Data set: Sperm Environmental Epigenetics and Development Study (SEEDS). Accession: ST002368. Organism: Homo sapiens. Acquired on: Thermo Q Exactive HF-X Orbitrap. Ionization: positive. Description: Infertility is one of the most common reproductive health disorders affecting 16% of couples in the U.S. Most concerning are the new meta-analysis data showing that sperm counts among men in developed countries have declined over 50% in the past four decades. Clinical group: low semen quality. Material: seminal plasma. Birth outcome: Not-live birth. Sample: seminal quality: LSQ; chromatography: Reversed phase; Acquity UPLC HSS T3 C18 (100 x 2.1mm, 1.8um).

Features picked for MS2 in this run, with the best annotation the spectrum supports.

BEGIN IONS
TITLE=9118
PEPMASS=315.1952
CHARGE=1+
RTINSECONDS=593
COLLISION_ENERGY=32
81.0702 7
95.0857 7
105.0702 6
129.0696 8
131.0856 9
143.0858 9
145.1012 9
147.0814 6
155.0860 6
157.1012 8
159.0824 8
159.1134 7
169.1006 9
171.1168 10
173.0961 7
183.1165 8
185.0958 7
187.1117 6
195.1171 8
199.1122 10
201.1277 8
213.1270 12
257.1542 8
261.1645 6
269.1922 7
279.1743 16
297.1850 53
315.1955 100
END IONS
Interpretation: The ion is C20H27O3+.
Fragment ions: 81.0702 = C6H9+; 95.0857 = C7H11+; 105.0702 = C8H9+; 129.0696 = C10H9+; 131.0856 = C10H11+; 143.0858 = C11H11+; 145.1012 = C11H13+; 147.0814 = C10H11O+; 155.0860 = C12H11+; 157.1012 = C12H13+; 169.1006 = C13H13+; 171.1168 = C13H15+; 173.0961 = C12H13O+; 183.1165 = C14H15+; 185.0958 = C13H13O+; 187.1117 = C13H15O+; 195.1171 = C15H15+; 199.1122 = C14H15O+; 201.1277 = C14H17O+; 213.1270 = C15H17O+; 257.1542 = C17H21O2+ (C3H6O lost); 261.1645 = C20H21+ (3 H2O lost); 279.1743 = C20H23O+ (2 H2O lost); 297.1850 = C20H25O2+ (H2O lost); 315.1955 = precursor

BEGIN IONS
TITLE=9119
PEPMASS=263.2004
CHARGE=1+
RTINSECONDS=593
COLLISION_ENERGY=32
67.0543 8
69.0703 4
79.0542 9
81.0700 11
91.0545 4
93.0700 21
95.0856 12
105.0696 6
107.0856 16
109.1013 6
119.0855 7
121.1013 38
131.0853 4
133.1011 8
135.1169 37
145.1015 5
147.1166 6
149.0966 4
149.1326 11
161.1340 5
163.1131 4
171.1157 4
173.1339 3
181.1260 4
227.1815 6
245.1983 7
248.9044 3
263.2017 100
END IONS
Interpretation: The ion is C17H27O2+.
Fragment ions: 67.0543 = C5H7+; 69.0703 = C5H9+; 79.0542 = C6H7+; 81.0700 = C6H9+; 91.0545 = C7H7+; 93.0700 = C7H9+; 95.0856 = C7H11+; 105.0696 = C8H9+; 107.0856 = C8H11+; 109.1013 = C8H13+; 119.0855 = C9H11+; 121.1013 = C9H13+; 131.0853 = C10H11+; 133.1011 = C10H13+; 135.1169 = C10H15+; 145.1015 = C11H13+; 147.1166 = C11H15+; 149.0966 = C10H13O+; 149.1326 = C11H17+; 263.2017 = precursor

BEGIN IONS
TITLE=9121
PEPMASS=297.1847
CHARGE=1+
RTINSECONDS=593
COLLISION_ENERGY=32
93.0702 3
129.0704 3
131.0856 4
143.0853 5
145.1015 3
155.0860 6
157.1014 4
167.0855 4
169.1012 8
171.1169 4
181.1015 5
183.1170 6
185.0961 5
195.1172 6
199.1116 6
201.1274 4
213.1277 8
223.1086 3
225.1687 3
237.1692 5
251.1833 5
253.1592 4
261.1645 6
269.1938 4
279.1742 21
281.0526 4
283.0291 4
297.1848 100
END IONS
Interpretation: The ion is C20H25O2+.
Fragment ions: 93.0702 = C7H9+; 129.0704 = C10H9+; 131.0856 = C10H11+; 143.0853 = C11H11+; 145.1015 = C11H13+; 155.0860 = C12H11+; 157.1014 = C12H13+; 167.0855 = C13H11+; 169.1012 = C13H13+; 171.1169 = C13H15+; 181.1015 = C14H13+; 183.1170 = C14H15+; 185.0961 = C13H13O+; 195.1172 = C15H15+; 199.1116 = C14H15O+ (C6H10O lost); 201.1274 = C14H17O+ (C6H8O lost); 213.1277 = C15H17O+ (C5H8O lost); 253.1592 = C18H21O+ (C2H4O lost); 261.1645 = C20H21+ (2 H2O lost); 279.1742 = C20H23O+ (H2O lost); 297.1848 = precursor

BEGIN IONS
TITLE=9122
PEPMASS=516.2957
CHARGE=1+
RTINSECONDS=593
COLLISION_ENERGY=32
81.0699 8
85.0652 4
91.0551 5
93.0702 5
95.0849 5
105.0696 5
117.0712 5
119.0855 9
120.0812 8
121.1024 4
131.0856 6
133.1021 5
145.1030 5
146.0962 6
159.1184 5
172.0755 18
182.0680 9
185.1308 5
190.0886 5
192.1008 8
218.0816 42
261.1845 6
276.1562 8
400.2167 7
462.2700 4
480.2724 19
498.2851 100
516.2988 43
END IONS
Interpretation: The ion is C29H42NO7+.
Fragment ions: 81.0699 = C6H9+; 91.0551 = C7H7+; 93.0702 = C7H9+; 95.0849 = C7H11+; 105.0696 = C8H9+; 119.0855 = C9H11+; 120.0812 = C8H10N+; 131.0856 = C10H11+; 133.1021 = C10H13+; 146.0962 = C10H12N+; 172.0755 = C11H10NO+; 218.0816 = C12H12NO3+; 261.1845 = C17H25O2+; 498.2851 = C29H40NO6+ (H2O lost); 516.2988 = precursor

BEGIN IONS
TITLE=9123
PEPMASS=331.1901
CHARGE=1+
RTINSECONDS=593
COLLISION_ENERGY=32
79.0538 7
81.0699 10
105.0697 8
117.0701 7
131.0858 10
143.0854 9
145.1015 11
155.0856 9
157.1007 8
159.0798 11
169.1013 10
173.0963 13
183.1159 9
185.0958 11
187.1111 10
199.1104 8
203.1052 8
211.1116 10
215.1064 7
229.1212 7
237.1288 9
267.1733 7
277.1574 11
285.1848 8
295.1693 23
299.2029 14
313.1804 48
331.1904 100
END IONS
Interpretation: Level 3: related to the [M+H-H2O]+ ion of prostaglandin J2, CCCCCC(O)C=CC1=C(C=CCCCCC(=O)O)CCC1=O, with +O -H2 (+13.9793 Da). Ion formula C20H27O4+. The link is tentative.
Fragment ions: 79.0538 = C6H7+; 81.0699 = C6H9+; 105.0697 = C8H9+; 117.0701 = C9H9+; 131.0858 = C10H11+; 143.0854 = C11H11+; 145.1015 = C11H13+; 155.0856 = C12H11+; 157.1007 = C12H13+; 159.0798 = C11H11O+; 169.1013 = C13H13+; 173.0963 = C12H13O+; 185.0958 = C13H13O+; 187.1111 = C13H15O+; 211.1116 = C15H15O+; 215.1064 = C14H15O2+; 285.1848 = C19H25O2+ (CH2O2 lost); 295.1693 = C20H23O2+ (2 H2O lost); 313.1804 = C20H25O3+ (H2O lost); 331.1904 = precursor

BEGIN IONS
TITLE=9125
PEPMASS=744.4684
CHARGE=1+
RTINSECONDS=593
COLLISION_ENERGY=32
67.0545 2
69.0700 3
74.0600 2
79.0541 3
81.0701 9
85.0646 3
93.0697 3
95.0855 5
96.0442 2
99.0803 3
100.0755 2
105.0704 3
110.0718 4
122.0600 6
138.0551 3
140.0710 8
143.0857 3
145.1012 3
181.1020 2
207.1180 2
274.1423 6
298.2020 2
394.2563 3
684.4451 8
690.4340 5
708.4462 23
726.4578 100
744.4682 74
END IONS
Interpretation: Level 4: C42H65NO10 | [M+H]+.
Fragment ions: 81.0701 = C6H9+; 95.0855 = C7H11+; 122.0600 = C7H8NO+; 140.0710 = C7H10NO2+; 684.4451 = C40H62NO8+ (C2H4O2 lost); 708.4462 = C42H62NO8+ (2 H2O lost); 726.4578 = C42H64NO9+ (H2O lost); 744.4682 = precursor

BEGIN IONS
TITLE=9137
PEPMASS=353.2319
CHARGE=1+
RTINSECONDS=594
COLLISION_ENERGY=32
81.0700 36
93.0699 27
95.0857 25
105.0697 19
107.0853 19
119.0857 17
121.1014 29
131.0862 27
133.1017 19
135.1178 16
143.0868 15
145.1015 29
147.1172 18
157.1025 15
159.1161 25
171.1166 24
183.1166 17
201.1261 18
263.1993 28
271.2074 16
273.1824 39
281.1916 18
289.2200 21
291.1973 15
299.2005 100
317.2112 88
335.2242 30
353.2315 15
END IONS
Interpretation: The ion is C20H33O5+.
Fragment ions: 81.0700 = C6H9+; 93.0699 = C7H9+; 95.0857 = C7H11+; 105.0697 = C8H9+; 107.0853 = C8H11+; 119.0857 = C9H11+; 121.1014 = C9H13+; 131.0862 = C10H11+; 133.1017 = C10H13+; 135.1178 = C10H15+; 145.1015 = C11H13+; 147.1172 = C11H15+; 159.1161 = C12H15+; 171.1166 = C13H15+; 183.1166 = C14H15+; 299.2005 = C20H27O2+ (3 H2O lost); 317.2112 = C20H29O3+ (2 H2O lost); 353.2315 = precursor

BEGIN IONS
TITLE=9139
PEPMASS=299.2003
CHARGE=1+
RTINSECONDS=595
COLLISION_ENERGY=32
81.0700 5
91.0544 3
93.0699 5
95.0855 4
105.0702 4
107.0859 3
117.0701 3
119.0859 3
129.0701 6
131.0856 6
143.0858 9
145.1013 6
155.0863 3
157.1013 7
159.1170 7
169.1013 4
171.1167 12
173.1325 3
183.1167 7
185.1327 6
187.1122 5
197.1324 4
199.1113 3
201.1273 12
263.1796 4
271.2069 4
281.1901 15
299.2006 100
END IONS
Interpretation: The ion is C20H27O2+.
Fragment ions: 81.0700 = C6H9+; 91.0544 = C7H7+; 93.0699 = C7H9+; 95.0855 = C7H11+; 105.0702 = C8H9+; 107.0859 = C8H11+; 117.0701 = C9H9+; 119.0859 = C9H11+; 129.0701 = C10H9+; 131.0856 = C10H11+; 143.0858 = C11H11+; 145.1013 = C11H13+; 155.0863 = C12H11+; 157.1013 = C12H13+; 159.1170 = C12H15+; 169.1013 = C13H13+; 171.1167 = C13H15+; 173.1325 = C13H17+; 183.1167 = C14H15+; 185.1327 = C14H17+; 187.1122 = C13H15O+; 197.1324 = C15H17+; 199.1113 = C14H15O+; 201.1273 = C14H17O+ (C6H10O lost); 263.1796 = C20H23+ (2 H2O lost); 271.2069 = C19H27O+ (CO lost); 281.1901 = C20H25O+ (H2O lost); 299.2006 = precursor

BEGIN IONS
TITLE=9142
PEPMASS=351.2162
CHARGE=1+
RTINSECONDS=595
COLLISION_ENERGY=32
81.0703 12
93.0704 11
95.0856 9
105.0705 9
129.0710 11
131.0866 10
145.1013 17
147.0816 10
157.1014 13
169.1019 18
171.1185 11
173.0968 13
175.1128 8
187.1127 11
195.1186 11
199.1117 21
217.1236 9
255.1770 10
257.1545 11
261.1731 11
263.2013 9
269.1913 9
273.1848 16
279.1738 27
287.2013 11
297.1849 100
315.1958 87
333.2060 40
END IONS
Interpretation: Level 3: related to the [M+H]+ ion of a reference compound, CC(CCC(=O)O)C1CCC2C3C(=O)C(O)C4CC(O)CCC4(C)C3CCC12C, with -C4H8 (-56.0626 Da). Formula C20H30O5, [M+H]+. Treat the relationship as a lead only.
Fragment ions: 81.0703 = C6H9+; 93.0704 = C7H9+; 95.0856 = C7H11+; 105.0705 = C8H9+; 129.0710 = C10H9+; 131.0866 = C10H11+; 145.1013 = C11H13+; 157.1014 = C12H13+; 169.1019 = C13H13+; 173.0968 = C12H13O+; 175.1128 = C12H15O+; 279.1738 = C20H23O+ (H8O4 lost); 287.2013 = C19H27O2+ (CH2O2 + H2O lost); 297.1849 = C20H25O2+ (3 H2O lost); 315.1958 = C20H27O3+ (2 H2O lost); 333.2060 = C20H29O4+ (H2O lost)

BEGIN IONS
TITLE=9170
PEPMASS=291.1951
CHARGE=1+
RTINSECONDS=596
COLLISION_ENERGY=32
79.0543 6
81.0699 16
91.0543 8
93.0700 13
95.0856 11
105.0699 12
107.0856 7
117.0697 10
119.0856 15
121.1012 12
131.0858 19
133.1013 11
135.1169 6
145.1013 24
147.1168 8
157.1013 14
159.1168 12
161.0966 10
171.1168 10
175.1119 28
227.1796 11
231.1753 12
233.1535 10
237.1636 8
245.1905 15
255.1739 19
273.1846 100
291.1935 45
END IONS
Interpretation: The ion is C18H27O3+.
Fragment ions: 79.0543 = C6H7+; 81.0699 = C6H9+; 91.0543 = C7H7+; 93.0700 = C7H9+; 95.0856 = C7H11+; 105.0699 = C8H9+; 107.0856 = C8H11+; 117.0697 = C9H9+; 119.0856 = C9H11+; 121.1012 = C9H13+; 131.0858 = C10H11+; 133.1013 = C10H13+; 135.1169 = C10H15+; 145.1013 = C11H13+; 147.1168 = C11H15+; 157.1013 = C12H13+; 159.1168 = C12H15+; 161.0966 = C11H13O+; 171.1168 = C13H15+; 175.1119 = C12H15O+; 227.1796 = C17H23+ (CH2O2 + H2O lost); 231.1753 = C16H23O+ (C2H4O2 lost); 233.1535 = C15H21O2+ (C3H6O lost); 237.1636 = C18H21+ (3 H2O lost); 245.1905 = C17H25O+ (CH2O2 lost); 255.1739 = C18H23O+ (2 H2O lost); 273.1846 = C18H25O2+ (H2O lost); 291.1935 = precursor

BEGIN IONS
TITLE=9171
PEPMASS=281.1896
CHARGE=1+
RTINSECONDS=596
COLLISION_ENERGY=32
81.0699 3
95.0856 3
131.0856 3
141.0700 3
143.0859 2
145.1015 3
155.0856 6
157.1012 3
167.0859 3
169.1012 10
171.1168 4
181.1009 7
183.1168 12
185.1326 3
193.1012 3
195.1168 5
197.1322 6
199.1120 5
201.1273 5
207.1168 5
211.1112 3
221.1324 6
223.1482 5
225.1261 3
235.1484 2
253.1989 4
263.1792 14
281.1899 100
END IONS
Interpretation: The ion is C20H25O+.
Fragment ions: 81.0699 = C6H9+; 95.0856 = C7H11+; 131.0856 = C10H11+; 141.0700 = C11H9+; 143.0859 = C11H11+; 145.1015 = C11H13+; 155.0856 = C12H11+; 157.1012 = C12H13+; 167.0859 = C13H11+; 169.1012 = C13H13+; 171.1168 = C13H15+; 181.1009 = C14H13+; 183.1168 = C14H15+ (C6H10O lost); 185.1326 = C14H17+ (C6H8O lost); 193.1012 = C15H13+ (C5H12O lost); 195.1168 = C15H15+ (C5H10O lost); 197.1322 = C15H17+ (C5H8O lost); 199.1120 = C14H15O+ (C6H10 lost); 201.1273 = C14H17O+ (C6H8 lost); 207.1168 = C16H15+ (C4H10O lost); 211.1112 = C15H15O+ (C5H10 lost); 221.1324 = C17H17+ (C3H8O lost); 223.1482 = C17H19+ (C3H6O lost); 235.1484 = C18H19+ (C2H6O lost); 263.1792 = C20H23+ (H2O lost); 281.1899 = precursor

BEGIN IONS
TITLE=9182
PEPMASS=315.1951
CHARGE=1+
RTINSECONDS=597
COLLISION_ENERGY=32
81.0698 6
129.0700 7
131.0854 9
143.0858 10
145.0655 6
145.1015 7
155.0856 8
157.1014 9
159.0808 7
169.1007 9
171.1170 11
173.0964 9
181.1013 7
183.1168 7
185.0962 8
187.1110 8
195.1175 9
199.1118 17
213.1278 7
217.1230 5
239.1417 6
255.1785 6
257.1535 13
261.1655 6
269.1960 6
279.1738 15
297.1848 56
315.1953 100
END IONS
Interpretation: The ion is C20H27O3+.
Fragment ions: 81.0698 = C6H9+; 129.0700 = C10H9+; 131.0854 = C10H11+; 143.0858 = C11H11+; 145.0655 = C10H9O+; 145.1015 = C11H13+; 155.0856 = C12H11+; 157.1014 = C12H13+; 159.0808 = C11H11O+; 169.1007 = C13H13+; 171.1170 = C13H15+; 173.0964 = C12H13O+; 181.1013 = C14H13+; 183.1168 = C14H15+; 185.0962 = C13H13O+; 187.1110 = C13H15O+; 195.1175 = C15H15+; 199.1118 = C14H15O+; 213.1278 = C15H17O+; 217.1230 = C14H17O2+ (C6H10O lost); 257.1535 = C17H21O2+ (C3H6O lost); 279.1738 = C20H23O+ (2 H2O lost); 297.1848 = C20H25O2+ (H2O lost); 315.1953 = precursor

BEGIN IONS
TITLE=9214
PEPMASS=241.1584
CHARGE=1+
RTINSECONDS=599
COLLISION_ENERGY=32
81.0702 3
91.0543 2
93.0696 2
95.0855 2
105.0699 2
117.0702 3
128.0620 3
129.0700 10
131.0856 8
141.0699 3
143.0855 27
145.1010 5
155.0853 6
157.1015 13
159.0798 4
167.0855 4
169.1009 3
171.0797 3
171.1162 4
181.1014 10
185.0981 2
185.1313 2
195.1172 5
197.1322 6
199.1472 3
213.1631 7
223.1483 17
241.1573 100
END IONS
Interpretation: No annotation.

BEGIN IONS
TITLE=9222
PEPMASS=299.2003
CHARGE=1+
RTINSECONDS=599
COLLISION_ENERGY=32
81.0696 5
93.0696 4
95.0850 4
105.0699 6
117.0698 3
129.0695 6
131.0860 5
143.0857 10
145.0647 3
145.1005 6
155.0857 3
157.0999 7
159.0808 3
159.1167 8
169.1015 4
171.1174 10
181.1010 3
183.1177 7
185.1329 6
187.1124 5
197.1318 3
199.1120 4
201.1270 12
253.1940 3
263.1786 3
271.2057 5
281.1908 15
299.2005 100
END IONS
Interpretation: The ion is C20H27O2+.
Fragment ions: 81.0696 = C6H9+; 93.0696 = C7H9+; 95.0850 = C7H11+; 105.0699 = C8H9+; 117.0698 = C9H9+; 129.0695 = C10H9+; 131.0860 = C10H11+; 143.0857 = C11H11+; 145.0647 = C10H9O+; 145.1005 = C11H13+; 155.0857 = C12H11+; 159.0808 = C11H11O+; 159.1167 = C12H15+; 169.1015 = C13H13+; 171.1174 = C13H15+; 181.1010 = C14H13+; 183.1177 = C14H15+; 185.1329 = C14H17+; 187.1124 = C13H15O+; 197.1318 = C15H17+; 199.1120 = C14H15O+; 201.1270 = C14H17O+ (C6H10O lost); 271.2057 = C19H27O+ (CO lost); 281.1908 = C20H25O+ (H2O lost); 299.2005 = precursor

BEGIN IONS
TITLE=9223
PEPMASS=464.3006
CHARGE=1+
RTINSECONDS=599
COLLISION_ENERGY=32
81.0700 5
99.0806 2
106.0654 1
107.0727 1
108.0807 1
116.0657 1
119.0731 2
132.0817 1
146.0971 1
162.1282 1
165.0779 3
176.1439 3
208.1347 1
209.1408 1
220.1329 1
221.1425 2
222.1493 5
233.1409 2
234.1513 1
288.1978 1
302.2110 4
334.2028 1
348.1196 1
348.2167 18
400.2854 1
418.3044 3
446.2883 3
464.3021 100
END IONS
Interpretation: The ion is C26H42NO6+. Possibly formed in the source.
Fragment ions: 81.0700 = C6H9+; 99.0806 = C6H11O+; 106.0654 = C7H8N+; 108.0807 = C7H10N+; 132.0817 = C9H10N+; 146.0971 = C10H12N+; 162.1282 = C11H16N+; 165.0779 = C9H11NO2+•; 176.1439 = C12H18N+; 220.1329 = C13H18NO2+; 222.1493 = C13H20NO2+; 233.1409 = C14H19NO2+•; 302.2110 = C19H28NO2+; 334.2028 = C19H28NO4+; 348.2167 = C20H30NO4+; 400.2854 = C25H38NO3+ (CH2O2 + H2O lost); 464.3021 = precursor

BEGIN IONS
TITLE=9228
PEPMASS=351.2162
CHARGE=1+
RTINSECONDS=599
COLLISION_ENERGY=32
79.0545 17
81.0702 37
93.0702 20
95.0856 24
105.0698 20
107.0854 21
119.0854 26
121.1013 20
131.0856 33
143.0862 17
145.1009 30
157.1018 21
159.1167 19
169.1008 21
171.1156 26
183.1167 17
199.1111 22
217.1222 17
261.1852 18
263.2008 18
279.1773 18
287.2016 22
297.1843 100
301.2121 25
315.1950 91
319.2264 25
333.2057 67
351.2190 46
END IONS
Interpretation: The ion is C20H31O5+.
Fragment ions: 79.0545 = C6H7+; 81.0702 = C6H9+; 93.0702 = C7H9+; 95.0856 = C7H11+; 105.0698 = C8H9+; 107.0854 = C8H11+; 119.0854 = C9H11+; 121.1013 = C9H13+; 131.0856 = C10H11+; 143.0862 = C11H11+; 145.1009 = C11H13+; 157.1018 = C12H13+; 159.1167 = C12H15+; 169.1008 = C13H13+; 183.1167 = C14H15+; 217.1222 = C14H17O2+; 261.1852 = C17H25O2+ (C3H6O3 lost); 263.2008 = C17H27O2+ (C3H4O3 lost); 287.2016 = C19H27O2+ (CH2O2 + H2O lost); 297.1843 = C20H25O2+ (3 H2O lost); 315.1950 = C20H27O3+ (2 H2O lost); 333.2057 = C20H29O4+ (H2O lost); 351.2190 = precursor

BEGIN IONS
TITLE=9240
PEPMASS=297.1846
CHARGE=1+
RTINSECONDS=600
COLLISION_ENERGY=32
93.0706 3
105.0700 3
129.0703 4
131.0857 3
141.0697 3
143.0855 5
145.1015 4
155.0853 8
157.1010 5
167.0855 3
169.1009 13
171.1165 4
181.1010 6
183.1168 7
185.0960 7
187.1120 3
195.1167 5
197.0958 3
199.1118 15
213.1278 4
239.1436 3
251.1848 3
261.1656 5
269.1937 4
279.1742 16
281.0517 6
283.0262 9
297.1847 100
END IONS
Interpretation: The ion is C20H25O2+.
Fragment ions: 93.0706 = C7H9+; 105.0700 = C8H9+; 129.0703 = C10H9+; 131.0857 = C10H11+; 141.0697 = C11H9+; 143.0855 = C11H11+; 145.1015 = C11H13+; 155.0853 = C12H11+; 157.1010 = C12H13+; 167.0855 = C13H11+; 169.1009 = C13H13+; 171.1165 = C13H15+; 181.1010 = C14H13+; 183.1168 = C14H15+; 185.0960 = C13H13O+; 187.1120 = C13H15O+; 195.1167 = C15H15+; 197.0958 = C14H13O+; 199.1118 = C14H15O+ (C6H10O lost); 213.1278 = C15H17O+ (C5H8O lost); 239.1436 = C17H19O+ (C3H6O lost); 279.1742 = C20H23O+ (H2O lost); 297.1847 = precursor

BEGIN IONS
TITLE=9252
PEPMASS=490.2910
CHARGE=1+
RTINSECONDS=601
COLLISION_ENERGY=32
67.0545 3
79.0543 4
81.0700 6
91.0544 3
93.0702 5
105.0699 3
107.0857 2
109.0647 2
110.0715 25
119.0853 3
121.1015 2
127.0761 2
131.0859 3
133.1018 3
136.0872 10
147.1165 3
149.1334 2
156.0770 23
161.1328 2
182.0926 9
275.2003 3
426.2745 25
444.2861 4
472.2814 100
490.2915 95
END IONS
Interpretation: The ion is C26H40N3O6+.
Fragment ions: 81.0700 = C6H9+; 93.0702 = C7H9+; 110.0715 = C5H8N3+; 136.0872 = C7H10N3+; 156.0770 = C6H10N3O2+; 182.0926 = C8H12N3O2+; 426.2745 = C25H36N3O3+ (CH2O2 + H2O lost); 444.2861 = C25H38N3O4+ (CH2O2 lost); 472.2814 = C26H38N3O5+ (H2O lost); 490.2915 = precursor

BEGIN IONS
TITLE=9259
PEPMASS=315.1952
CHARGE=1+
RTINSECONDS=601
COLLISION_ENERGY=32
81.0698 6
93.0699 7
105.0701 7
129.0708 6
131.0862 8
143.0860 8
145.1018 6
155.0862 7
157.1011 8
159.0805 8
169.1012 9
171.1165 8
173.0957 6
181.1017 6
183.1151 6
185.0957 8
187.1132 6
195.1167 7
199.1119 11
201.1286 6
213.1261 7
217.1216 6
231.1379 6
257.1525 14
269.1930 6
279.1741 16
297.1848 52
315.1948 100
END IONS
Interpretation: The ion is C20H27O3+.
Fragment ions: 81.0698 = C6H9+; 93.0699 = C7H9+; 105.0701 = C8H9+; 129.0708 = C10H9+; 131.0862 = C10H11+; 143.0860 = C11H11+; 145.1018 = C11H13+; 155.0862 = C12H11+; 157.1011 = C12H13+; 159.0805 = C11H11O+; 169.1012 = C13H13+; 171.1165 = C13H15+; 173.0957 = C12H13O+; 181.1017 = C14H13+; 185.0957 = C13H13O+; 195.1167 = C15H15+; 199.1119 = C14H15O+; 217.1216 = C14H17O2+ (C6H10O lost); 231.1379 = C15H19O2+ (C5H8O lost); 279.1741 = C20H23O+ (2 H2O lost); 297.1848 = C20H25O2+ (H2O lost); 315.1948 = precursor

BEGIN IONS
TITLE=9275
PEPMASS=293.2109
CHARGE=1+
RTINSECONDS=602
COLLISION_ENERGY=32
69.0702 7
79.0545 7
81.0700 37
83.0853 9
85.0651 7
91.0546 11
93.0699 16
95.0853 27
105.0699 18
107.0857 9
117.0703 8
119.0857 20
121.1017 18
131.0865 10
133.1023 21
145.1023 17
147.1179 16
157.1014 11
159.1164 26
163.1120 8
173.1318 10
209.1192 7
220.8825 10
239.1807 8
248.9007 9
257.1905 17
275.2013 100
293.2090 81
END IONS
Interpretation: No annotation.

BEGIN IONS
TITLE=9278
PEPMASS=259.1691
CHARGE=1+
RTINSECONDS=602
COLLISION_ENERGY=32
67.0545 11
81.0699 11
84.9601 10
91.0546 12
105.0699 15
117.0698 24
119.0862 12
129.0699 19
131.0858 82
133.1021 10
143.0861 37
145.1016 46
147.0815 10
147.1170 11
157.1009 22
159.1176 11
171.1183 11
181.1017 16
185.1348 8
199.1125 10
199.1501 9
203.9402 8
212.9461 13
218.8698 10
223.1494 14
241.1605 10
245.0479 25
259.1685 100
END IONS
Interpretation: The ion is C17H23O2+.
Fragment ions: 67.0545 = C5H7+; 81.0699 = C6H9+; 91.0546 = C7H7+; 105.0699 = C8H9+; 117.0698 = C9H9+; 119.0862 = C9H11+; 129.0699 = C10H9+; 131.0858 = C10H11+; 133.1021 = C10H13+; 143.0861 = C11H11+; 145.1016 = C11H13+; 147.0815 = C10H11O+; 147.1170 = C11H15+; 157.1009 = C12H13+; 159.1176 = C12H15+; 181.1017 = C14H13+ (C3H10O2 lost); 199.1125 = C14H15O+ (C3H8O lost); 259.1685 = precursor

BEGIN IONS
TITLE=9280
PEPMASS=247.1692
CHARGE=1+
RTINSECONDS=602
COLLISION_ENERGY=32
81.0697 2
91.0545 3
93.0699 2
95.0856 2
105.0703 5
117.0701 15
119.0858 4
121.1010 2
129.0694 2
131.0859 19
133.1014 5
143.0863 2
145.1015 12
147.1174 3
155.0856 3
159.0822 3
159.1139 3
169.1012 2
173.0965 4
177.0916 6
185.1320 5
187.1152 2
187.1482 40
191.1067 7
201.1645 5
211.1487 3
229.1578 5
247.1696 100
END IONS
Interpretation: The ion is C16H23O2+.
Fragment ions: 81.0697 = C6H9+; 91.0545 = C7H7+; 93.0699 = C7H9+; 95.0856 = C7H11+; 105.0703 = C8H9+; 117.0701 = C9H9+; 119.0858 = C9H11+; 121.1010 = C9H13+; 129.0694 = C10H9+; 131.0859 = C10H11+; 133.1014 = C10H13+; 143.0863 = C11H11+; 145.1015 = C11H13+; 147.1174 = C11H15+; 169.1012 = C13H13+ (C3H10O2 lost); 173.0965 = C12H13O+ (C4H10O lost); 177.0916 = C11H13O2+ (C5H10 lost); 185.1320 = C14H17+ (C2H6O2 lost); 187.1482 = C14H19+ (C2H4O2 lost); 191.1067 = C12H15O2+ (C4H8 lost); 201.1645 = C15H21+ (CH2O2 lost); 211.1487 = C16H19+ (2 H2O lost); 247.1696 = precursor
